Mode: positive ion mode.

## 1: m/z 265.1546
55.0547[66] [C4H7+]
72.0810[999] [C4H10N+ (*CCCCN)]
73.0844[21]
120.0807[131] [C8H10N+ (C6H11NO3 lost)]
122.0713[39]
145.0286[62] [C9H5O2+ (C5H16N2O lost)]
166.0863[145] [C9H12NO2+ (C5H9NO lost)]
177.0544[251] [C10H9O3+ feruloyl acylium]
221.0551[58]
247.0711[81]
248.1283[34]
265.1553[68] [precursor]
Which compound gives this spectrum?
C14H20N2O3, seen as [M+H]+; assigned to Feruloylputrescine, COc1cc(C=CC(=O)NCCCCN)ccc1O. Estimated probability 0.91. Elutes at 118 s.
Possible structures for C14H20N2O3 [M+H]+ (probability): Feruloylputrescine, COc1cc(C=CC(=O)NCCCCN)ccc1O, p=91% | something else, p=9%

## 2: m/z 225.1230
52.0603[40]
55.0545[48] [C4H7+ (C7H10N2O3 lost)]
84.0448[63] [C4H6NO+ (C7H11NO2 lost)]
84.0808[248] [C5H10N+ (C6H7NO3 lost)]
86.0965[282] [C5H12N+ (C6H5NO3 lost)]
112.0393[222] [C5H6NO2+ (C6H11NO lost)]
126.0548[59] [C6H8NO2+ (C5H9NO lost)]
134.0964[999] [C9H12N+ (C2H5NO3 lost)]
139.8571[51]
161.1070[720] [C10H13N2+ (CH2O2 + H2O lost)]
179.1192[52]
197.1280[242] [C10H17N2O2+ (CO lost)]
223.1088[61]
225.1236[71] [precursor]
Annotation?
Ion C11H17N2O3+, likely [M+H]+ of C11H16N2O3; structure open. Estimated probability 0.87. Elutes at 116 s.
Possible structures for C11H16N2O3 [M+H]+ (probability): 2-amino-6-(2-formylpyrrol-1-yl)hexanoic acid, NC(CCCCn1cccc1C=O)C(=O)O, p=32% | something else, p=68%

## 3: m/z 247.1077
70.0655[139] [C4H8N+ (C9H7NO3 lost)]
72.0813[224] [C4H10N+ (C9H5NO3 lost)]
120.0809[432] [C8H10N+ (C5H5NO3 lost)]
144.0816[185] [C10H10N+ (C3H5NO3 lost)]
156.0807[999] [C11H10N+ (C2H5NO3 lost)]
175.0746[226] [C11H11O2+ (C2H4N2O lost)]
229.0985[189]
230.0820[239] [C13H12NO3+ (NH3 lost)]
Which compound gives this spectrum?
Ion C13H15N2O3+, likely [M+H]+ of C13H14N2O3; structure open. Estimated probability 0.89. Elutes at 86 s.
Possible structures for C13H14N2O3 [M+H]+ (probability): O=C(O)C1Cc2c([nH]c3ccccc23)C(CO)N1, p=9% | CC(=O)C(=O)NCCc1c[nH]c2ccc(O)cc12 (in silico), p=4% | something else, p=87%

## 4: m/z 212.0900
70.0654[497] [C4H8N+ (C6H6O4 lost)]
80.0436[53]
86.0967[112]
111.0916[148]
165.1018[80]
166.0499[115] [C8H8NO3+ (C2H6O lost)]
184.0970[999] [C9H14NO3+ (CO lost)]
194.0453[85]
212.0917[777] [precursor]
Which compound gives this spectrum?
The ion is C10H14NO4+. Estimated probability 0.91. Elutes at 59 s.

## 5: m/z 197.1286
84.0808[136] [C5H10N+ (C5H7NO2 lost)]
94.0654[87] [C6H8N+ (C4H9NO2 lost)]
110.0842[77]
123.0915[289] [C7H11N2+ (C3H6O2 lost)]
125.0710[99] [C6H9N2O+ (C4H8O lost)]
134.0962[300] [C9H12N+ (CH5NO2 lost)]
135.0909[79] [C8H11N2+ (C2H6O2 lost)]
151.0866[255] [C8H11N2O+ (C2H6O lost)]
154.0498[78]
167.0816[999] [C8H11N2O2+ (C2H6 lost)]
174.9848[149]
179.0816[96]
179.1177[455] [C10H15N2O+ (H2O lost)]
197.1290[760] [precursor]
What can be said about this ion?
The ion is C10H17N2O2+. Estimated probability 0.99. Elutes at 78 s.

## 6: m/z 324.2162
54.8950[37]
148.1117[45] [C10H14N+ (C8H16O4 lost)]
306.2065[394] [C18H28NO3+ (H2O lost)]
324.2184[999] [precursor]
Annotation?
The ion is C18H30NO4+. Estimated probability 0.93. Elutes at 103 s.
Possible structures for C18H29NO4 [M+H]+ (probability): CCC(O)c1ccc(OCC(O)CN2CCCCC2)c(OC)c1, p=24% | something else, p=76%

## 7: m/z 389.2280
70.0654[39]
82.0652[124] [C5H8N+]
84.0808[999] [C5H10N+]
96.0808[32]
98.0965[211] [C6H12N+]
128.0704[674] [C6H10NO2+]
129.1023[28]
130.0862[533] [C6H12NO2+]
140.0700[25]
142.0861[273] [C7H12NO2+]
186.0760[80] [C8H12NO4+]
203.1026[476] [C8H15N2O4+ (C10H18O3 lost)]
343.2215[36]
389.2274[340] [precursor]
What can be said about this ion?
Ion C18H33N2O7+, likely [M+H]+ of C18H32N2O7; structure open. Likely class: Carboxylic acids and derivatives. Estimated probability 0.95. Elutes at 112 s.

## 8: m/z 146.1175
55.9348[113]
72.0810[87] [C4H10N+ (C3H6O2 lost)]
84.0807[209] [C5H10N+ (C2H6O2 lost)]
86.0964[999] [C5H12N+ (C2H4O2 lost)]
88.9685[83]
91.0542[103]
100.1119[174] [C6H14N+ (CH2O2 lost)]
118.0651[159]
122.0193[114]
123.9645[120]
124.0146[85]
128.0493[310]
128.9506[444]
146.1172[111] [precursor]
Which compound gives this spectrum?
The ion is C7H16NO2+. Estimated probability 1.00. Elutes at 48 s.

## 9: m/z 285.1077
70.0652[35]
84.0808[235] [C5H10N+]
86.0965[39]
112.0865[22]
130.0863[113] [C6H12NO2+ (C6H5NO4 lost)]
134.0963[999] [C9H12N+ (C3H5NO6 lost)]
135.0993[27]
160.0759[20]
178.0871[26]
197.1286[241] [C10H17N2O2+ (C2O4 lost)]
234.0349[21]
239.1033[23]
Annotation?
Level 4: C12H16N2O6 | [M+H]+. Elutes at 112 s.

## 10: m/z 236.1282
70.0655[34]
72.0810[47] [C4H10N+ (C9H8O3 lost)]
87.0680[37]
91.0542[51] [C7H7+ (C6H11NO3 lost)]
119.0730[189] [C8H9N+•]
120.0812[70] [C8H10N+ (C5H8O3 lost)]
137.1075[28]
149.0598[41] [C9H9O2+ (C4H9NO lost)]
166.0863[31]
172.1121[122] [C12H14N+ (CH2O2 + H2O lost)]
190.1226[999] [C12H16NO+ (CH2O2 lost)]
191.1265[58]
220.1334[87]
236.1280[154] [precursor]
What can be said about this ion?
Ion C13H18NO3+, likely [M+H]+ of C13H17NO3; structure open. Likely class: Carboxylic acids and derivatives. Estimated probability 0.98. Elutes at 57 s.
Possible structures for C13H17NO3 [M+H]+ (probability): CC(=O)C(C)NC(Cc1ccccc1)C(=O)O (in silico), p=19% | something else, p=81%

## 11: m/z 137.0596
56.9651[74]
81.0703[102] [C6H9+ (C2O2 lost)]
91.0542[891] [C7H7+ (CH2O2 lost)]
92.0582[76]
93.0573[96]
94.0652[88]
95.0495[124] [C6H7O+ (C2H2O lost)]
96.0443[134]
108.0808[90]
109.0647[92] [C7H9O+ (CO lost)]
114.9708[494]
119.0492[346] [C8H7O+ (H2O lost)]
120.0444[85]
137.0596[999] [precursor]
What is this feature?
The ion is C8H9O2+. Estimated probability 1.00. Elutes at 57 s.

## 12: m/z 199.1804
66.0312[30]
69.0704[31]
72.0813[129] [C4H10N+ (C7H13NO lost)]
74.0966[355] [C4H12N+ (C7H11NO lost)]
86.0965[999] [C5H12N+ (C6H11NO lost)]
87.1005[28]
100.0760[135] [C5H10NO+ (C6H13N lost)]
176.9811[40]
189.0441[33]
190.9843[37]
199.1815[62] [precursor]
Best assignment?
The ion is C11H23N2O+. Estimated probability 0.98. Elutes at 122 s.

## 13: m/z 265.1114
70.0654[54] [C4H8N+ (C8H9N3OS lost)]
84.0808[77] [C5H10N+ (C7H7N3OS lost)]
84.9388[34]
86.0965[42] [C5H12N+ (C7H5N3OS lost)]
93.1017[35]
116.0702[46]
122.0712[999] [C6H8N3+ (C6H9NOS lost)]
141.8236[38]
144.0479[284] [C6H10NOS+ (C6H7N3 lost)]
164.1069[60] [C10H14NO+ (C2H3N3S lost)]
165.1024[37]
242.0350[40]
246.0873[74]
265.1140[45] [precursor]
Best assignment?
The ion is C12H17N4OS+. Estimated probability 0.99. Elutes at 47 s.

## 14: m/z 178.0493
58.0656[111]
91.0542[42] [C7H7+ (C2HNO3 lost)]
103.1159[25]
104.0496[58] [C7H6N+ (C2H2O3 lost)]
107.0493[45] [C7H7O+ (C2HNO2 lost)]
119.0492[190] [C8H7O+ (CHNO2 lost)]
132.0445[372] [C8H6NO+ (CH2O2 lost)]
134.0595[34] [C8H8NO+ (CO2 lost)]
136.0394[120] [C7H6NO2+ (C2H2O lost)]
150.0548[51] [C8H8NO2+ (CO lost)]
155.9750[30]
160.0394[621] [C9H6NO2+ (H2O lost)]
178.0498[999] [precursor]
Which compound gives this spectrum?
The ion is C9H8NO3+. Estimated probability 0.99. Elutes at 102 s.

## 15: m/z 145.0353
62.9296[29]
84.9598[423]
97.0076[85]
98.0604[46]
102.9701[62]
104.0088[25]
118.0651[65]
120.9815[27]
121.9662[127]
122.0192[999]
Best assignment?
Not annotated. Elutes at 67 s.

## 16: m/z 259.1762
72.0810[141] [C4H10N+ (C7H13N3O3 lost)]
84.0808[70] [C5H10N+ (C6H13N3O3 lost)]
100.0756[144] [C5H10NO+ (C6H13N3O2 lost)]
101.0598[20]
118.0861[51] [C5H12NO2+ (C6H11N3O lost)]
142.0981[92] [C6H12N3O+ (C5H11NO2 lost)]
153.1383[59] [C9H17N2+ (C2H6N2O3 lost)]
154.1226[297] [C9H16NO+ (C2H7N3O2 lost)]
160.1080[886] [C6H14N3O2+ (C5H9NO lost)]
196.1436[27]
199.1441[135] [C10H19N2O2+ (CH4N2O lost)]
200.1279[815] [C10H18NO3+ (CH5N3 lost)]
242.1483[59]
259.1761[999] [precursor]
What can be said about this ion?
Ion C11H23N4O3+, likely [M+H]+ of C11H22N4O3; structure open. Likely class: Carboxylic acids and derivatives. Estimated probability 0.97. Elutes at 56 s.
Possible structures for C11H22N4O3 [M+H]+ (probability): CC(C)C(NC(=O)CCCCNC(=N)N)C(=O)O (in silico), p=19% | something else, p=81%

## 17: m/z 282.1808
70.0656[61] [C4H8N+]
84.0809[84] [C5H10N+ (C9H14N2O3 lost)]
85.9375[39]
94.9718[38]
100.0756[999] [C5H10NO+ (C9H14N2O2 lost)]
110.0716[62] [C5H8N3+ (C9H16O3 lost)]
122.0963[50] [C8H12N+ (C6H12N2O3 lost)]
182.0440[44]
192.1010[48] [C11H14NO2+ (C3H10N2O lost)]
238.1912[228] [C13H24N3O+ (CO2 lost)]
264.0179[62]
282.1780[195] [precursor]
Identity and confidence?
The ion is C14H24N3O3+. Estimated probability 0.98. Elutes at 123 s.

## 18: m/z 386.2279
70.0653[49] [C4H8N+]
78.0900[45]
95.0605[55] [C5H7N2+]
110.0712[299] [C5H8N3+]
156.0770[72] [C6H10N3O2+]
340.2228[193] [C17H30N3O4+ (CH2O2 lost)]
386.2279[999] [precursor]
Which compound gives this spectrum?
Ion formula probably C18H32N3O6+. Estimated probability 0.89. Elutes at 101 s.

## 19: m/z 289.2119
70.0658[40] [C4H8N+]
72.0645[39]
72.0813[177] [C4H10N+]
84.0809[999] [C5H10N+]
86.0967[41] [C5H12N+]
100.1125[201] [C6H14N+ (C8H15NO4 lost)]
105.0702[180] [C8H9+ (C6H20N2O4 lost)]
129.1032[62]
130.0862[944] [C6H12NO2+ (C8H17NO2 lost)]
143.1178[40]
160.1335[40] [C8H18NO2+ (C6H11NO2 lost)]
222.0523[38]
229.1907[617] [C12H25N2O2+ (C2H4O2 lost)]
289.2121[687] [precursor]
Best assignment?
Ion C14H29N2O4+, likely [M+H]+ of C14H28N2O4; structure open. Estimated probability 0.95. Elutes at 64 s.

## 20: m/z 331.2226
70.0653[58] [C4H8N+]
84.0809[999] [C5H10N+]
86.0967[55] [C5H12N+]
130.0861[880] [C6H12NO2+]
145.0006[43]
172.0156[42]
268.1906[249] [C15H26NO3+ (CH5NO2 lost)]
297.7496[39]
305.8618[54]
331.2222[528] [precursor]
Which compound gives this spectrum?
Ion C16H31N2O5+, likely [M+H]+ of C16H30N2O5; structure open. Estimated probability 0.97. Elutes at 79 s.
Possible structures for C16H30N2O5 [M+H]+ (probability): NC(CCCCNC(=O)CCCCCCCCC(=O)O)C(=O)O (in silico), p=12% | NCCCCC(NC(=O)CCCCCCCCC(=O)O)C(=O)O (in silico), p=7% | something else, p=81%

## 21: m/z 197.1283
68.0497[24]
70.0653[30]
84.0808[330] [C5H10N+ (C5H7NO2 lost)]
130.0864[160] [C6H12NO2+ (C4H5N lost)]
134.0963[999] [C9H12N+ (CH5NO2 lost)]
135.0992[21]
197.1285[149] [precursor]
Which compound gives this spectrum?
The ion is C10H17N2O2+. Likely class: Carboxylic acids and derivatives. Estimated probability 1.00. Elutes at 113 s.

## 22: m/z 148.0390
65.0390[95] [C5H5+ (C3HNO2 lost)]
71.9296[37]
84.0445[74]
84.0810[70]
89.9400[178]
92.0495[999] [C6H6N+ (C2O2 lost)]
97.0076[93]
107.9504[205]
110.0598[165]
125.9611[192]
130.0288[263]
130.9664[188]
138.0549[157]
148.0392[799] [precursor]
What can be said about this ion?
The ion is C8H6NO2+. Estimated probability 0.99. Elutes at 102 s.
Possible structures for C8H7NO3 [M+H-H2O]+ (probability): Formylanthranilic acid, O=CNc1ccccc1C(=O)O, p=24% | Isatinic acid, Nc1ccccc1C(=O)C(=O)O, p=3% | something else, p=73%

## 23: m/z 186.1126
70.0654[235] [C4H8N+ (C5H8O3 lost)]
72.0810[274] [C4H10N+ (C5H6O3 lost)]
84.9597[49]
86.0963[310] [C5H12N+ (C4H4O3 lost)]
88.0215[53]
98.0600[45] [C5H8NO+ (C4H8O2 lost)]
108.0810[67] [C7H10N+ (C2H6O3 lost)]
114.0915[100] [C6H12NO+ (C3H4O2 lost)]
126.0913[999] [C7H12NO+ (C2H4O2 lost)]
138.0549[115] [C7H8NO2+ (C2H8O lost)]
144.0658[40]
159.1128[48]
168.1018[512] [C9H14NO2+ (H2O lost)]
186.1128[193] [precursor]
Which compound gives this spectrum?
The ion is C9H16NO3+. Estimated probability 1.00. Elutes at 128 s.

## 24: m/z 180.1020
55.0548[33]
56.9653[186]
80.0498[45] [C5H6N+ (C5H8O2 lost)]
97.9917[30]
106.0650[69] [C7H8N+ (C3H6O2 lost)]
108.0443[283] [C6H6NO+ (C4H8O lost)]
109.0763[33]
120.0808[999] [C8H10N+ (C2H4O2 lost)]
121.0651[62] [C8H9O+ (C2H5NO lost)]
134.0600[70] [C8H8NO+ (C2H6O lost)]
152.0707[191] [C8H10NO2+ (C2H4 lost)]
155.0542[34]
180.1014[146] [precursor]
What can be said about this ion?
Ion C10H14NO2+, likely [M+H]+ of C10H13NO2; structure open. Estimated probability 0.95. Elutes at 80 s.

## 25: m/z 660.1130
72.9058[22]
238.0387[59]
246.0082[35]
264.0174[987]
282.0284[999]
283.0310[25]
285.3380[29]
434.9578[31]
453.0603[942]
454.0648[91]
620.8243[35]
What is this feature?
No confident match or formula. Elutes at 99 s.

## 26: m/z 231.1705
54.9543[47]
55.0550[40] [C4H7+ (C7H16N2O3 lost)]
70.0657[104] [C4H8N+ (C7H15NO3 lost)]
72.0811[999] [C4H10N+ (C7H13NO3 lost)]
84.0810[60] [C5H10N+ (C6H13NO3 lost)]
86.0967[283] [C5H12N+ (C6H11NO3 lost)]
100.0759[61] [C5H10NO+ (C6H13NO2 lost)]
132.1017[476] [C6H14NO2+ (C5H9NO lost)]
158.0968[321]
Best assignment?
Ion C11H23N2O3+, likely [M+H]+ of C11H22N2O3; structure open. Estimated probability 0.96. Elutes at 123 s.
Possible structures for C11H22N2O3 [M+H]+ (probability): Valylleucine, CC(C)CC(NC(=O)C(N)C(C)C)C(=O)O, p=8% | ValylIsoleucine, CCC(C)C(NC(=O)C(N)C(C)C)C(=O)O, p=5% | something else, p=87%

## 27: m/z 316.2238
70.0655[65] [C4H8N+]
72.0810[999] [C4H10N+]
84.0809[102] [C5H10N+]
86.0966[263] [C5H12N+]
129.1018[79] [C6H13N2O+ (C9H17NO3 lost)]
154.8150[66]
158.9786[58]
171.1491[545] [C9H19N2O+ (C6H11NO3 lost)]
199.1438[134] [C10H19N2O2+ (C5H11NO2 lost)]
202.8359[58]
287.9997[85]
292.1576[69]
Annotation?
Ion C15H30N3O4+, likely [M+H]+ of C15H29N3O4; structure open. Estimated probability 0.97. Elutes at 106 s.
Possible structures for C15H29N3O4 [M+H]+ (probability): CC(C)C(N)C(=O)NC(C(=O)NC(C(=O)O)C(C)C)C(C)C, p=25% | something else, p=75%

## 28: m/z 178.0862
58.0655[226] [C3H8N+ (C7H4O2 lost)]
88.0220[66]
91.0543[258] [C7H7+ (C3H5NO2 lost)]
102.9480[68]
104.0491[176] [C7H6N+ (C3H6O2 lost)]
117.0332[92] [C8H5O+ (C2H7NO lost)]
119.0488[561] [C8H7O+ (C2H5NO lost)]
134.0963[999] [C9H12N+ (CO2 lost)]
136.0395[201] [C7H6NO2+ (C3H6 lost)]
145.0283[329]
149.0601[65] [C9H9O2+ (CH3N lost)]
160.0391[950]
160.0758[115] [C10H10NO+ (H2O lost)]
178.0852[487] [precursor]
Best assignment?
The ion is C10H12NO2+. Estimated probability 0.99. Elutes at 115 s.
Possible structures for C10H13NO3 [M+H-H2O]+ (probability): N-Acetyldopamine, CC(=O)NCCc1ccc(O)c(O)c1, p=18% | something else, p=82%

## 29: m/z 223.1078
70.0654[34]
84.0808[41] [C5H10N+ (C6H5NO3 lost)]
120.0807[999] [C8H10N+ (C3H5NO3 lost)]
123.0918[35]
126.0550[22]
138.0489[26]
149.0600[28]
158.9765[21]
166.0862[648] [C9H12NO2+ (C2H3NO lost)]
177.1021[167] [C10H13N2O+ (CH2O2 lost)]
223.1095[35] [precursor]
What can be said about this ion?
[M+H]+ of C11H14N2O3: Glycyl-phenylalanine, NCC(=O)NC(Cc1ccccc1)C(=O)O, or an isomer much like it. Estimated probability 0.93. Elutes at 50 s.
Possible structures for C11H14N2O3 [M+H]+ (probability): Glycyl-phenylalanine, NCC(=O)NC(Cc1ccccc1)C(=O)O, p=93% | something else, p=7%

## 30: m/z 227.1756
70.0652[27]
72.0808[32]
86.0965[999] [C5H12N+ (C7H11NO2 lost)]
91.9713[23]
121.1264[26]
126.0550[40]
210.0763[199]
Which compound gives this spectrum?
The ion is C12H23N2O2+. Estimated probability 0.99. Elutes at 80 s.
Possible structures for C12H24N2O3 [M+H-H2O]+ (probability): Leucylleucine, CC(C)CC(N)C(=O)NC(CC(C)C)C(=O)O, p=5% | H-Leu-Ile-OH, CCC(C)C(NC(=O)C(N)CC(C)C)C(=O)O, p=4% | Isoleucylisoleucine, CCC(C)C(N)C(=O)NC(C(=O)O)C(C)CC, p=4% | something else, p=87%

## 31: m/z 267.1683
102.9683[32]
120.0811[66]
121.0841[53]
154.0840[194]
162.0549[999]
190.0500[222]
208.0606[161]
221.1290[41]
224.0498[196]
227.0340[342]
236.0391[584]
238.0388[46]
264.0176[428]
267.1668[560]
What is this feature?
Unassigned. Elutes at 98 s.

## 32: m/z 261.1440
69.0702[29]
84.0444[316] [C4H6NO+ (C7H15NO4 lost)]
84.0809[23]
86.0965[999] [C5H12N+ (C6H9NO5 lost)]
130.0498[146] [C5H8NO3+ (C6H13NO2 lost)]
132.1018[513] [C6H14NO2+ (C5H7NO3 lost)]
170.1175[44] [C9H16NO2+ (C2H5NO3 lost)]
198.1122[179] [C10H16NO3+ (CH5NO2 lost)]
244.1174[100] [C11H18NO5+ (NH3 lost)]
What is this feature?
gamma-Glutamylleucine, C11H20N2O5, [M+H]+, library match (level 2). SMILES CC(C)CC(NC(=O)CCC(N)C(=O)O)C(=O)O Regioisomers cannot be ruled out by MS2. Elutes at 54 s.

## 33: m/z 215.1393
69.0702[100] [C5H9+ (C5H10N2O3 lost)]
70.0654[243] [C4H8N+ (C6H11NO3 lost)]
72.0811[122] [C4H10N+ (C6H9NO3 lost)]
74.0603[188] [C3H8NO+ (C7H11NO2 lost)]
84.9599[43]
86.0965[999] [C5H12N+ (C5H7NO3 lost)]
101.0711[35]
127.0865[32]
142.1221[191] [C8H16NO+ (C2H3NO2 lost)]
146.0926[125]
169.0763[45]
180.1388[128]
187.1441[124] [C9H19N2O2+ (CO lost)]
198.1487[136]
Which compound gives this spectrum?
The ion is C10H19N2O3+. Estimated probability 1.00. Elutes at 126 s.
Possible structures for C10H18N2O3 [M+H]+ (probability): 3-butan-2-yl-6-(1-hydroxyethyl)piperazine-2,5-dione, CCC(C)C1NC(=O)C(C(C)O)NC1=O (in silico), p=12% | CC(C)CC1NC(=O)C(C(C)O)NC1=O, p=4% | something else, p=84%

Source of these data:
Organism or sample type: Mus musculus
MS platform: Q Exactive
Study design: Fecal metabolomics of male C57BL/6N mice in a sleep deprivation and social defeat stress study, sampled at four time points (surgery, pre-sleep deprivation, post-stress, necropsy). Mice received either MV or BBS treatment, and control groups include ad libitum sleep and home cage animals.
Sample metadata: sleep: sleep deprivation; extract: methanol-water (1:1); treatment: BBS (control); material: stool; method: C18 reverse phase, positive mode, Q Exactive; strain: C57BL/6N; latitude and longitude as deposited: 42.06 N, 87.67 W; time: pre sleep deprivation
Data set: ONR Primary - Stool
Repository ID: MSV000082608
